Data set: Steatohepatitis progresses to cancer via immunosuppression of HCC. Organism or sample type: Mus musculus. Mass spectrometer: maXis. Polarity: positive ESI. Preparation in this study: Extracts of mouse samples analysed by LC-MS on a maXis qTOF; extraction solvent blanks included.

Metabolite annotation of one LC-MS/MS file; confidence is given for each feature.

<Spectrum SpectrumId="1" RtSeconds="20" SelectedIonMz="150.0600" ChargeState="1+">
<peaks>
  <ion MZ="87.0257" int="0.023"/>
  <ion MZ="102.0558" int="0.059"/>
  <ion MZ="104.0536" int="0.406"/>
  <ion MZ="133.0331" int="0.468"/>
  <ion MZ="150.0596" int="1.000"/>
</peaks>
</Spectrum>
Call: Best structure, with high confidence: Methionine, CSCCC(N)C(=O)O (C5H11NO2S, [M+H]+). Likely class: Carboxylic acids and derivatives. Estimated probability 0.91.
Peak assignments: 87.0257 = C4H7S+ (CH5NO2 lost); 102.0558 = C4H8NO2+ (CH4S lost); 104.0536 = C4H10NS+ (CH2O2 lost); 133.0331 = C5H9O2S+ (NH3 lost); 150.0596 = C5H12NO2S+ (precursor)
Possible structures for C5H11NO2S [M+H]+ (probability): Methionine, CSCCC(N)C(=O)O 91%; not listed 9%

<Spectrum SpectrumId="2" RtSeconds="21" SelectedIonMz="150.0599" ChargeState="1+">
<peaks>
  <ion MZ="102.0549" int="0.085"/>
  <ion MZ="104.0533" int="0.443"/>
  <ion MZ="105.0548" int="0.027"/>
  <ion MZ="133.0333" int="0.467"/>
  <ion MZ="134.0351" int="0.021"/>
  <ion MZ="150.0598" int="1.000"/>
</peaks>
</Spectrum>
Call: Best structure, with high confidence: Methionine, CSCCC(N)C(=O)O (C5H11NO2S, [M+H]+). Estimated probability 0.91.
Peak assignments: 102.0549 = C4H8NO2+ (CH4S lost); 104.0533 = C4H10NS+ (CH2O2 lost); 133.0333 = C5H9O2S+ (NH3 lost); 150.0598 = C5H12NO2S+ (precursor)
Possible structures for C5H11NO2S [M+H]+ (probability): Methionine, CSCCC(N)C(=O)O 91%; not listed 9%

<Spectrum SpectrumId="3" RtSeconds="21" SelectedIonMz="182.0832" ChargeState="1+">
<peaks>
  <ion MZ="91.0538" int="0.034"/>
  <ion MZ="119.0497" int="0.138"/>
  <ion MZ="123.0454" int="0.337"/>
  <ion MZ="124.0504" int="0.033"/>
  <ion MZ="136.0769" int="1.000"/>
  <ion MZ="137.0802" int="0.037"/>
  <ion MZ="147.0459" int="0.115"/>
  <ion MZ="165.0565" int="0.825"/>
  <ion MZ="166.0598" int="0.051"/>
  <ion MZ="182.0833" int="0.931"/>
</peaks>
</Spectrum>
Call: Best structure, with high confidence: Tyrosine, NC(Cc1ccc(O)cc1)C(=O)O (C9H11NO3, [M+H]+). Likely class: Carboxylic acids and derivatives. Estimated probability 0.90.
Peak assignments: 119.0497 = C8H7O+ (CH5NO2 lost); 123.0454 = C7H7O2+ (C2H5NO lost); 136.0769 = C8H10NO+ tyrosine immonium; 147.0459 = C9H7O2+ (H2O + NH3 lost); 165.0565 = C9H9O3+ (NH3 lost); 182.0833 = C9H12NO3+ (precursor)
Possible structures for C9H11NO3 [M+H]+ (probability): Tyrosine, NC(Cc1ccc(O)cc1)C(=O)O 90%; not listed 10%

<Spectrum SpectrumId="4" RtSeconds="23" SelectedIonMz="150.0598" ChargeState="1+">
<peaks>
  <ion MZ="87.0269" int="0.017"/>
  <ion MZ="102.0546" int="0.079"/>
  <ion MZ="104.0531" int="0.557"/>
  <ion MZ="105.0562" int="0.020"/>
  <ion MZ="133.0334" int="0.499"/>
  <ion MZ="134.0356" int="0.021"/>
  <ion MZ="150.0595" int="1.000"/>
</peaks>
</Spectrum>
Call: Best structure, with high confidence: Methionine, CSCCC(N)C(=O)O (C5H11NO2S, [M+H]+). Likely class: Carboxylic acids and derivatives. Estimated probability 0.91.
Peak assignments: 102.0546 = C4H8NO2+ (CH4S lost); 104.0531 = C4H10NS+ (CH2O2 lost); 133.0334 = C5H9O2S+ (NH3 lost); 150.0595 = C5H12NO2S+ (precursor)
Possible structures for C5H11NO2S [M+H]+ (probability): Methionine, CSCCC(N)C(=O)O 91%; not listed 9%

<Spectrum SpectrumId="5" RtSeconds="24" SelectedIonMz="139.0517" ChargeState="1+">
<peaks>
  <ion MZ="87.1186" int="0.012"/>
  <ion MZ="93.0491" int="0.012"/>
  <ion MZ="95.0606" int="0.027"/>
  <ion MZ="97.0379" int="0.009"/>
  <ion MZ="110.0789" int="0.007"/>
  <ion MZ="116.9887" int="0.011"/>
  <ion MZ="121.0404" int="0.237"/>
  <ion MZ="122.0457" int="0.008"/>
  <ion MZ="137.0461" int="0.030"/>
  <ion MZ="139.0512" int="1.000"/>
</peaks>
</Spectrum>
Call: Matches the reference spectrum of Urocanic acid. Formula C6H6N2O2, ion [M+H]+, structure O=C(O)C=Cc1c[nH]cn1. Belongs to Organoheterocyclic compounds > Azoles.
Peak assignments: 95.0606 = C5H7N2+ (CO2 lost); 121.0404 = C6H5N2O+ (H2O lost)

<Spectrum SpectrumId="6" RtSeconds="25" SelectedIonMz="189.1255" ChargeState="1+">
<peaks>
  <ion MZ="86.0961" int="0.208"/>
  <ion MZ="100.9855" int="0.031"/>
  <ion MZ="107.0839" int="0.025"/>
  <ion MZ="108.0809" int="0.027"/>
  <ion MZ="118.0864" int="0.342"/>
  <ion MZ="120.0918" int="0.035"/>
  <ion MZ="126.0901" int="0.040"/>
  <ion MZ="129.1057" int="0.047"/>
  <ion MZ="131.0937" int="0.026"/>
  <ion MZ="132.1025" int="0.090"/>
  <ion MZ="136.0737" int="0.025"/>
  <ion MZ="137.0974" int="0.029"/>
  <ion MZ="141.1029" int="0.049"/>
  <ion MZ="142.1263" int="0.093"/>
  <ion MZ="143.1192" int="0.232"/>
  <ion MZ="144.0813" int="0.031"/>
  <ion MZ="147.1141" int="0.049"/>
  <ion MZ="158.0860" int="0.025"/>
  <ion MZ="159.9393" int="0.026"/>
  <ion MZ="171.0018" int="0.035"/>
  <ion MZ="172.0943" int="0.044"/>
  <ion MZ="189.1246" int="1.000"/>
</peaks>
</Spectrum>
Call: Likely formula C8H16N2O3 ([M+H]+, ion C8H17N2O3+). Likely class: Carboxylic acids and derivatives. Estimated probability 0.96.
Peak assignments: 86.0961 = C5H12N+ (C3H5NO3 lost); 107.0839 = C3H11N2O2+ (C5H6O lost); 108.0809 = C7H10N+ (CH7NO3 lost); 118.0864 = C5H12NO2+ (C3H5NO lost); 132.1025 = C6H14NO2+ (C2H3NO lost); 141.1029 = C7H13N2O+ (CH4O2 lost); 143.1192 = C7H15N2O+ (CH2O2 lost); 147.1141 = C6H15N2O2+ (C2H2O lost); 189.1246 = C8H17N2O3+ (precursor)

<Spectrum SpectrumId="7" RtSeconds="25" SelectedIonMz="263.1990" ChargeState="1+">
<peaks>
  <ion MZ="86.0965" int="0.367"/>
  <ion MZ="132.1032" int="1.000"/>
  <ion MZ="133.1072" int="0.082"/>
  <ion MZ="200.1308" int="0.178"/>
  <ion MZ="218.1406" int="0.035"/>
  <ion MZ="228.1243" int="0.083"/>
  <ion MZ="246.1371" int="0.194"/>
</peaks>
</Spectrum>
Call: The ion is C12H27N2O4+. Estimated probability 1.00.
Peak assignments: 86.0965 = C5H12N+ (C7H15NO4 lost); 132.1032 = C6H14NO2+ (C6H13NO2 lost); 200.1308 = C10H18NO3+ (C2H9NO lost)

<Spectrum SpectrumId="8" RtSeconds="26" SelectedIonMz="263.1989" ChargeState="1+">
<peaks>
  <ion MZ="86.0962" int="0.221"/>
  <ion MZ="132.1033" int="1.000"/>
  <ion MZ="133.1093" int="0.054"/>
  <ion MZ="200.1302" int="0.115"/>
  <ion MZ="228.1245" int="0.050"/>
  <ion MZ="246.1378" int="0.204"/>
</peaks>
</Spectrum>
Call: The ion is C12H27N2O4+. Likely class: Carboxylic acids and derivatives. Estimated probability 1.00.
Peak assignments: 86.0962 = C5H12N+ (C7H15NO4 lost); 132.1033 = C6H14NO2+ (C6H13NO2 lost); 200.1302 = C10H18NO3+ (C2H9NO lost)

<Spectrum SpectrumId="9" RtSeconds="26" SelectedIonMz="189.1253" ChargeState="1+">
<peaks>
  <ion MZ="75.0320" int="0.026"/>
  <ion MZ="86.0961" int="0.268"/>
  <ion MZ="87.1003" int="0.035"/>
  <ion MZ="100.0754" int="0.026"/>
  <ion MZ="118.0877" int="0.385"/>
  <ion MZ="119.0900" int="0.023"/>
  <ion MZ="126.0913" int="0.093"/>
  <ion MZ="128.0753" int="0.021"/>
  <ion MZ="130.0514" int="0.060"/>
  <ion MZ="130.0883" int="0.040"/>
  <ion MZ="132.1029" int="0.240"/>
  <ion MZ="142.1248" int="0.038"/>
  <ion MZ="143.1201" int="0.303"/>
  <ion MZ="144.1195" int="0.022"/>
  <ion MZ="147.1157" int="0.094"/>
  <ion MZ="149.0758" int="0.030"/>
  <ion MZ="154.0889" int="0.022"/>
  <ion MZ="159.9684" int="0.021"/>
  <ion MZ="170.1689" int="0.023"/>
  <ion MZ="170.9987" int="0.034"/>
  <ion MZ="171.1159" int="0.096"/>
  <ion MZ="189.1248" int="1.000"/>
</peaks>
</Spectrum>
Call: Likely formula C8H16N2O3 ([M+H]+, ion C8H17N2O3+). Likely class: Carboxylic acids and derivatives. Estimated probability 0.98.
Peak assignments: 86.0961 = C5H12N+ (C3H5NO3 lost); 100.0754 = C5H10NO+ (C3H7NO2 lost); 118.0877 = C5H12NO2+ (C3H5NO lost); 126.0913 = C7H12NO+ (CH5NO2 lost); 130.0514 = C5H8NO3+ (C3H9N lost); 130.0883 = C6H12NO2+ (C2H5NO lost); 132.1029 = C6H14NO2+ (C2H3NO lost); 143.1201 = C7H15N2O+ (CH2O2 lost); 154.0889 = C8H12NO2+ (H2O + NH3 lost); 189.1248 = C8H17N2O3+ (precursor)
Possible structures for C8H16N2O3 [M+H]+ (probability): Gly-Ile, CCC(C)C(NC(=O)CN)C(=O)O 22%; Gly-Leu, CC(C)CC(NC(=O)CN)C(=O)O 6%; Ala-Val, CC(N)C(=O)NC(C(=O)O)C(C)C 3%; not listed 69%

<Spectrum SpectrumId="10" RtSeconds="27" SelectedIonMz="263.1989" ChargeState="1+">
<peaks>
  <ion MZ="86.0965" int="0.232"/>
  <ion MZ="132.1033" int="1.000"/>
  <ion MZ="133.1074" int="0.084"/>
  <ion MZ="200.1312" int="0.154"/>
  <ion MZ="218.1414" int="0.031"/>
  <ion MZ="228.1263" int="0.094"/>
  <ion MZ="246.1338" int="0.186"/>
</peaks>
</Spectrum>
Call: The ion is C12H27N2O4+. Likely class: Carboxylic acids and derivatives. Estimated probability 1.00.
Peak assignments: 86.0965 = C5H12N+ (C7H15NO4 lost); 132.1033 = C6H14NO2+ (C6H13NO2 lost); 200.1312 = C10H18NO3+ (C2H9NO lost)

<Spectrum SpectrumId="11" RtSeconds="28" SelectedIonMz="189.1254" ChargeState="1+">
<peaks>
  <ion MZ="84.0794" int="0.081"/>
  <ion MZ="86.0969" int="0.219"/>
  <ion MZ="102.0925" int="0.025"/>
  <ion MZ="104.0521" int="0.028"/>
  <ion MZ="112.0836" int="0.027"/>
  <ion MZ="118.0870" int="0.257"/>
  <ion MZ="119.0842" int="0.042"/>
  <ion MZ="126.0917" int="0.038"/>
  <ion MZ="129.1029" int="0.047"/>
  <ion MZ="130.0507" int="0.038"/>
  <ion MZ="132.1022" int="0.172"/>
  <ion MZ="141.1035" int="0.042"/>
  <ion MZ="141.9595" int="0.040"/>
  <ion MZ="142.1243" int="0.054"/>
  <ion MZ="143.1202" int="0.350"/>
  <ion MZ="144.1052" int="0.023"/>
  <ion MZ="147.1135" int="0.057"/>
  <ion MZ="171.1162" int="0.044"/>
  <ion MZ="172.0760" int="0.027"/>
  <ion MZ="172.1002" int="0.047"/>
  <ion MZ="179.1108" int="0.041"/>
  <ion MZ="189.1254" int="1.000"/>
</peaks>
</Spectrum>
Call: Likely formula C8H16N2O3 ([M+H]+, ion C8H17N2O3+). Likely class: Carboxylic acids and derivatives. Estimated probability 0.97.
Peak assignments: 86.0969 = C5H12N+ (C3H5NO3 lost); 102.0925 = C5H12NO+ (C3H5NO2 lost); 118.0870 = C5H12NO2+ (C3H5NO lost); 126.0917 = C7H12NO+ (CH5NO2 lost); 129.1029 = C6H13N2O+ (C2H4O2 lost); 130.0507 = C5H8NO3+ (C3H9N lost); 132.1022 = C6H14NO2+ (C2H3NO lost); 141.1035 = C7H13N2O+ (CH4O2 lost); 143.1202 = C7H15N2O+ (CH2O2 lost); 147.1135 = C6H15N2O2+ (C2H2O lost); 189.1254 = C8H17N2O3+ (precursor)
Possible structures for C8H16N2O3 [M+H]+ (probability): Gly-Ile, CCC(C)C(NC(=O)CN)C(=O)O 24%; Gly-Leu, CC(C)CC(NC(=O)CN)C(=O)O 4%; not listed 72%

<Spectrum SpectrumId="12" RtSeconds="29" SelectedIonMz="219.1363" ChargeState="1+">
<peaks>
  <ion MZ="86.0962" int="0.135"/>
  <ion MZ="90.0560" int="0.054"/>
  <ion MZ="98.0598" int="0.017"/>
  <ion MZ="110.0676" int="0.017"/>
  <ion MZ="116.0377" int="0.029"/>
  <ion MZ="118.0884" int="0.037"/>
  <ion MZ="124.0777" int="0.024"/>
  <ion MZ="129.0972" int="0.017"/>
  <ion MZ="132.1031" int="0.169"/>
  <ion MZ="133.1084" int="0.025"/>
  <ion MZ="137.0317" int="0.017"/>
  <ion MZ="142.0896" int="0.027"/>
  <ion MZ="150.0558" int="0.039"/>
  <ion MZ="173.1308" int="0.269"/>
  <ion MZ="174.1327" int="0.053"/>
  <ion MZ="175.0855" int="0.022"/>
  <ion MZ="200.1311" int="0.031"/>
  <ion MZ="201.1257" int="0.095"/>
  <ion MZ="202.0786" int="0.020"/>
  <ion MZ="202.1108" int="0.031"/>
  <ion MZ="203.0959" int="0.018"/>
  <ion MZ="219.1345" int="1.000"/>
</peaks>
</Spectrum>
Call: Likely formula C9H18N2O4 ([M+H]+, ion C9H19N2O4+). Likely class: Carboxylic acids and derivatives. Estimated probability 0.92.
Peak assignments: 86.0962 = C5H12N+ (C4H7NO4 lost); 90.0560 = C3H8NO2+ (C6H11NO2 lost); 98.0598 = C5H8NO+ (C4H11NO3 lost); 118.0884 = C5H12NO2+ (C4H7NO2 lost); 124.0777 = C7H10NO+ (C2H9NO3 lost); 132.1031 = C6H14NO2+ (C3H5NO2 lost); 173.1308 = C8H17N2O2+ (CH2O2 lost); 201.1257 = C9H17N2O3+ (H2O lost); 202.1108 = C9H16NO4+ (NH3 lost); 219.1345 = C9H19N2O4+ (precursor)
Possible structures for C9H18N2O4 [M+H]+ (probability): Serylleucine, CC(C)CC(NC(=O)C(N)CO)C(=O)O 22%; CC(C)CC(NC(=O)C(O)CN)C(=O)O 12%; not listed 66%

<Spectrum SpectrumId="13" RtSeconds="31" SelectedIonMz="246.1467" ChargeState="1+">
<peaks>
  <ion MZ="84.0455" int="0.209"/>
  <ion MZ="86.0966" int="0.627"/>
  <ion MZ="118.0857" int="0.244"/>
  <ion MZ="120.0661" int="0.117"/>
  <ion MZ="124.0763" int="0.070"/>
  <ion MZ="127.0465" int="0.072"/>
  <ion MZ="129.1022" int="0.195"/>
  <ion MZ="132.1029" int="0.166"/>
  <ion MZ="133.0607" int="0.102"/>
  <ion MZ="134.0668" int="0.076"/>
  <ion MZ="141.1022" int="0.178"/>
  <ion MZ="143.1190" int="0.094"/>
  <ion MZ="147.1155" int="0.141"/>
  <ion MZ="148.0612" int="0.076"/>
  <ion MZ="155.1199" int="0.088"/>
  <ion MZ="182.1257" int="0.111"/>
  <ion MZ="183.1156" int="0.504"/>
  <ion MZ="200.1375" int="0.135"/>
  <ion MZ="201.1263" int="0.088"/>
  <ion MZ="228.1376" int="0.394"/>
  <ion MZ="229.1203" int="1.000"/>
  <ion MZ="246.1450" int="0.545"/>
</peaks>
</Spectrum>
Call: Likely formula C10H19N3O4 ([M+H]+, ion C10H20N3O4+). Estimated probability 0.98.
Peak assignments: 84.0455 = C4H6NO+ (C6H14N2O3 lost); 86.0966 = C5H12N+ (C5H8N2O4 lost); 118.0857 = C5H12NO2+ (C5H8N2O2 lost); 120.0661 = C4H10NO3+ (C6H10N2O lost); 124.0763 = C7H10NO+ (C3H10N2O3 lost); 129.1022 = C6H13N2O+ (C4H7NO3 lost); 132.1029 = C6H14NO2+ (C4H6N2O2 lost); 133.0607 = C4H9N2O3+ (C6H11NO lost); 141.1022 = C7H13N2O+ (C3H7NO3 lost); 143.1190 = C7H15N2O+ (C3H5NO3 lost); 148.0612 = C5H10NO4+ (C5H10N2 lost); 155.1199 = C8H15N2O+ (C2H5NO3 lost); 183.1156 = C9H15N2O2+ (CH5NO2 lost); 201.1263 = C9H17N2O3+ (CH3NO lost); 228.1376 = C10H18N3O3+ (H2O lost); 229.1203 = C10H17N2O4+ (NH3 lost); 246.1450 = C10H20N3O4+ (precursor)
Possible structures for C10H19N3O4 [M+H]+ (probability): Glutaminyl-Valine, CC(C)C(NC(=O)C(N)CCC(N)=O)C(=O)O 5%; Asparaginyl-Isoleucine, CCC(C)C(NC(=O)C(N)CC(N)=O)C(=O)O 5%; not listed 90%

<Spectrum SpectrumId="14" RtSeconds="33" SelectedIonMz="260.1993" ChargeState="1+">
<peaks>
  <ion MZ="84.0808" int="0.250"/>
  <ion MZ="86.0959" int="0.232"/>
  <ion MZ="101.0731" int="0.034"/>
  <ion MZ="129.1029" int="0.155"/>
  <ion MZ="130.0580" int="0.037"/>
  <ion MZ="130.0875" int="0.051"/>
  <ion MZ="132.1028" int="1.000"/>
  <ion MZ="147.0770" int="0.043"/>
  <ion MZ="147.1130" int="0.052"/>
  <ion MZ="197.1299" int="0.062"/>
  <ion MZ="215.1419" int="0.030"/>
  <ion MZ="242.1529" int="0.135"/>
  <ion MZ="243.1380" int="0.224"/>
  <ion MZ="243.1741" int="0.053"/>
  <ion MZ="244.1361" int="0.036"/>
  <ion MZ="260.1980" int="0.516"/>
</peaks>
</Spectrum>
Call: Likely formula C12H25N3O3 ([M+H]+, ion C12H26N3O3+). Likely class: Carboxylic acids and derivatives. Estimated probability 0.93.
Peak assignments: 84.0808 = C5H10N+ (C7H16N2O3 lost); 86.0959 = C5H12N+ (C7H14N2O3 lost); 129.1029 = C6H13N2O+ (C6H13NO2 lost); 130.0875 = C6H12NO2+ (C6H14N2O lost); 132.1028 = C6H14NO2+ (C6H12N2O lost); 147.0770 = C5H11N2O3+ (C7H15N lost); 147.1130 = C6H15N2O2+ (C6H11NO lost); 197.1299 = C10H17N2O2+ (C2H9NO lost); 243.1741 = C12H23N2O3+ (NH3 lost); 260.1980 = C12H26N3O3+ (precursor)

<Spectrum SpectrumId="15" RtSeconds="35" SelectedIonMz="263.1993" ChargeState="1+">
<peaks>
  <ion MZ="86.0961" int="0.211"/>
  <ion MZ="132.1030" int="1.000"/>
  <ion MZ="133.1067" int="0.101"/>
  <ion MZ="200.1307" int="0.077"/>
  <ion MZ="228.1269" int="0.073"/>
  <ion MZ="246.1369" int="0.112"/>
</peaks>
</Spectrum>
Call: The ion is C12H27N2O4+. Likely class: Carboxylic acids and derivatives. Estimated probability 1.00.
Peak assignments: 86.0961 = C5H12N+ (C7H15NO4 lost); 132.1030 = C6H14NO2+ (C6H13NO2 lost); 200.1307 = C10H18NO3+ (C2H9NO lost)

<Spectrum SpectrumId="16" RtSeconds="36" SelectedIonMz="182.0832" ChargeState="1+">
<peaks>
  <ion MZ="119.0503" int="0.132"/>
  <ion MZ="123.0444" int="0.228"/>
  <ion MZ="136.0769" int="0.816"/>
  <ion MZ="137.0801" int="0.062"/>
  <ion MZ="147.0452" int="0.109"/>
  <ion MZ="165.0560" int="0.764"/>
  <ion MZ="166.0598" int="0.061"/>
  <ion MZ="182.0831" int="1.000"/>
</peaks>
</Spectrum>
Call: Best structure, with high confidence: Tyrosine, NC(Cc1ccc(O)cc1)C(=O)O (C9H11NO3, [M+H]+). Likely class: Carboxylic acids and derivatives. Estimated probability 0.90.
Peak assignments: 119.0503 = C8H7O+ (CH5NO2 lost); 123.0444 = C7H7O2+ (C2H5NO lost); 136.0769 = C8H10NO+ tyrosine immonium; 147.0452 = C9H7O2+ (H2O + NH3 lost); 165.0560 = C9H9O3+ (NH3 lost); 182.0831 = C9H12NO3+ (precursor)
Possible structures for C9H11NO3 [M+H]+ (probability): Tyrosine, NC(Cc1ccc(O)cc1)C(=O)O 90%; not listed 10%

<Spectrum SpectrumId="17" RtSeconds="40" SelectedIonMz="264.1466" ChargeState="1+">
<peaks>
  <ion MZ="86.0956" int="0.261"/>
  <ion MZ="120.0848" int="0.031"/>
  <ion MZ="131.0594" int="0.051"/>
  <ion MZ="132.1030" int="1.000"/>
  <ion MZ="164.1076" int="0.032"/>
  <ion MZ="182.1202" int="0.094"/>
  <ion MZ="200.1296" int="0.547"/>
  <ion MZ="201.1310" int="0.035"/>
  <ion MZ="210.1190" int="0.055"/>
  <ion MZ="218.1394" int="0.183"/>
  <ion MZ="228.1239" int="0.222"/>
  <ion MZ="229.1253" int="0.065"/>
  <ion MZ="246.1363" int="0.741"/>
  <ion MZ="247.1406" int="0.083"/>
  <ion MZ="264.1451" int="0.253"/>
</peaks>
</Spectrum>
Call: Likely formula C11H21NO6 ([M+H]+, ion C11H22NO6+). Likely class: Carboxylic acids and derivatives. Estimated probability 0.96.
Peak assignments: 86.0956 = C5H12N+ (C6H10O6 lost); 132.1030 = C6H14NO2+ (C5H8O4 lost); 182.1202 = C10H16NO2+ (CH6O4 lost); 200.1296 = C10H18NO3+ (CH2O2 + H2O lost); 218.1394 = C10H20NO4+ (CH2O2 lost); 228.1239 = C11H18NO4+ (2 H2O lost); 246.1363 = C11H20NO5+ (H2O lost); 264.1451 = C11H22NO6+ (precursor)
Possible structures for C11H21NO6 [M+H]+ (probability): CC(C)CC(NCC(=O)C(O)C(O)CO)C(=O)O 8%; CC(C)CC(NC1OC(CO)C(O)C1O)C(=O)O (in silico) 3%; CC(C)CC(NC(=O)CC(O)C(O)CO)C(=O)O (in silico) 3%; not listed 86%

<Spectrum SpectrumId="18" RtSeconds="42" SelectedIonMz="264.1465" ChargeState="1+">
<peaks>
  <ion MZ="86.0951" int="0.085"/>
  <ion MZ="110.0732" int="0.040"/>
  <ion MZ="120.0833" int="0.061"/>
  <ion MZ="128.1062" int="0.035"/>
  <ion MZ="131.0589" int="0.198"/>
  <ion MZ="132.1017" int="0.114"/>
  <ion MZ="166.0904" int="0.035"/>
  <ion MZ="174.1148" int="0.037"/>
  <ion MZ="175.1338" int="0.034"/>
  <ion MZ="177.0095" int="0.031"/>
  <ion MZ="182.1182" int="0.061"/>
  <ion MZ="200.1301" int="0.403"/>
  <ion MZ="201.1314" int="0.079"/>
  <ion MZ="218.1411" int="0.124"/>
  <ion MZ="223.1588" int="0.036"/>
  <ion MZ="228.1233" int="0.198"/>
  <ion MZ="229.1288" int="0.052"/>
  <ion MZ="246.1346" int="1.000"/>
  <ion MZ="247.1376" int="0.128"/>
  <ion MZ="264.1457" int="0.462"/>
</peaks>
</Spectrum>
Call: Likely formula C11H21NO6 ([M+H]+, ion C11H22NO6+). Estimated probability 0.97.
Peak assignments: 120.0833 = C8H10N+ (C3H12O6 lost); 132.1017 = C6H14NO2+ (C5H8O4 lost); 182.1182 = C10H16NO2+ (CH6O4 lost); 200.1301 = C10H18NO3+ (CH2O2 + H2O lost); 218.1411 = C10H20NO4+ (CH2O2 lost); 228.1233 = C11H18NO4+ (2 H2O lost); 246.1346 = C11H20NO5+ (H2O lost); 264.1457 = C11H22NO6+ (precursor)
Possible structures for C11H21NO6 [M+H]+ (probability): CC(C)CC(NCC(=O)C(O)C(O)CO)C(=O)O 19%; CC(C)CC(NCC1(O)OCC(O)C1O)C(=O)O (in silico) 11%; CCC(C)C(NCC(=O)C(O)C(O)CO)C(=O)O 4%; not listed 66%

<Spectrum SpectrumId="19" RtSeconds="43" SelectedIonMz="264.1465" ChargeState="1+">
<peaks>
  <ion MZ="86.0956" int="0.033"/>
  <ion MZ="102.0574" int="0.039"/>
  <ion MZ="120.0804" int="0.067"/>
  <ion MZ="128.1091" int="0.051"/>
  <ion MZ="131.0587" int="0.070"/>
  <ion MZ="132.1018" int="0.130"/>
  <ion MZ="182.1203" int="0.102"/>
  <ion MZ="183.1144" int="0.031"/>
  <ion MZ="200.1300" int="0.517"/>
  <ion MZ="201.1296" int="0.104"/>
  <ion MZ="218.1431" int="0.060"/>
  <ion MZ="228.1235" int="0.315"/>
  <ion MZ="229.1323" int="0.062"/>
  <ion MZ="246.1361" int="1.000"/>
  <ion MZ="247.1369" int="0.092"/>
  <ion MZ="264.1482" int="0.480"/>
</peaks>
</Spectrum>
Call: Likely formula C11H21NO6 ([M+H]+, ion C11H22NO6+). Likely class: Carboxylic acids and derivatives. Estimated probability 0.97.
Peak assignments: 120.0804 = C8H10N+ (C3H12O6 lost); 128.1091 = C7H14NO+ (C4H8O5 lost); 132.1018 = C6H14NO2+ (C5H8O4 lost); 182.1203 = C10H16NO2+ (CH6O4 lost); 200.1300 = C10H18NO3+ (CH2O2 + H2O lost); 228.1235 = C11H18NO4+ (2 H2O lost); 246.1361 = C11H20NO5+ (H2O lost); 264.1482 = C11H22NO6+ (precursor)
Possible structures for C11H21NO6 [M+H]+ (probability): CC(C)CC(NCC(=O)C(O)C(O)CO)C(=O)O 19%; CC(C)CC(NCC1(O)OCC(O)C1O)C(=O)O (in silico) 11%; CCC(C)C(NCC(=O)C(O)C(O)CO)C(=O)O 4%; not listed 66%

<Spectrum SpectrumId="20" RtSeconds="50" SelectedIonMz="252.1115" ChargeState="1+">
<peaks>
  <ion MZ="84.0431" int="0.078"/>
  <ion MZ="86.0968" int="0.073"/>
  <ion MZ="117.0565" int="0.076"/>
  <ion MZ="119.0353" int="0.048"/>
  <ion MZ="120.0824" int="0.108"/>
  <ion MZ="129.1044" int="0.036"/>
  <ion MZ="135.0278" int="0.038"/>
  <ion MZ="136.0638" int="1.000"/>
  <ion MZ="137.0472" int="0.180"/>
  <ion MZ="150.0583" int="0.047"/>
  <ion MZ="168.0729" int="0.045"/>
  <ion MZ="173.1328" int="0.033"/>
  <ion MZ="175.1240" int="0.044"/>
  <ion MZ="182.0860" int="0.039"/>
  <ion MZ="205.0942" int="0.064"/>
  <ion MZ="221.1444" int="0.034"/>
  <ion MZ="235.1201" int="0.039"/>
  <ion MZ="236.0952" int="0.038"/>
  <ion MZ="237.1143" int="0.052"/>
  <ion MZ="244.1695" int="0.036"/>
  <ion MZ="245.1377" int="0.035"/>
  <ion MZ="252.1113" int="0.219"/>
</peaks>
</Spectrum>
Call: Likely formula C10H13N5O3 ([M+H]+, ion C10H14N5O3+). Likely class: Imidazopyrimidines. Estimated probability 0.93.
Peak assignments: 117.0565 = C5H9O3+ (C5H5N5 lost); 119.0353 = C5H3N4+ (C5H11NO3 lost); 120.0824 = C8H10N+ (C2H4N4O3 lost); 137.0472 = C5H5N4O+ (C5H9NO2 lost); 252.1113 = C10H14N5O3+ (precursor)
Possible structures for C10H13N5O3 [M+H]+ (probability): cordycepin, Nc1ncnc2c1ncn2C1OC(CO)CC1O 7%; 5'-deoxyadenosine, CC1OC(n2cnc3c(N)ncnc32)C(O)C1O 5%; Deoxyadenosine, Nc1ncnc2c1ncn2C1CC(O)C(CO)O1 5%; Oxetanocin A, Nc1ncnc2c1ncn2C1OC(CO)C1CO 4%; not listed 79%
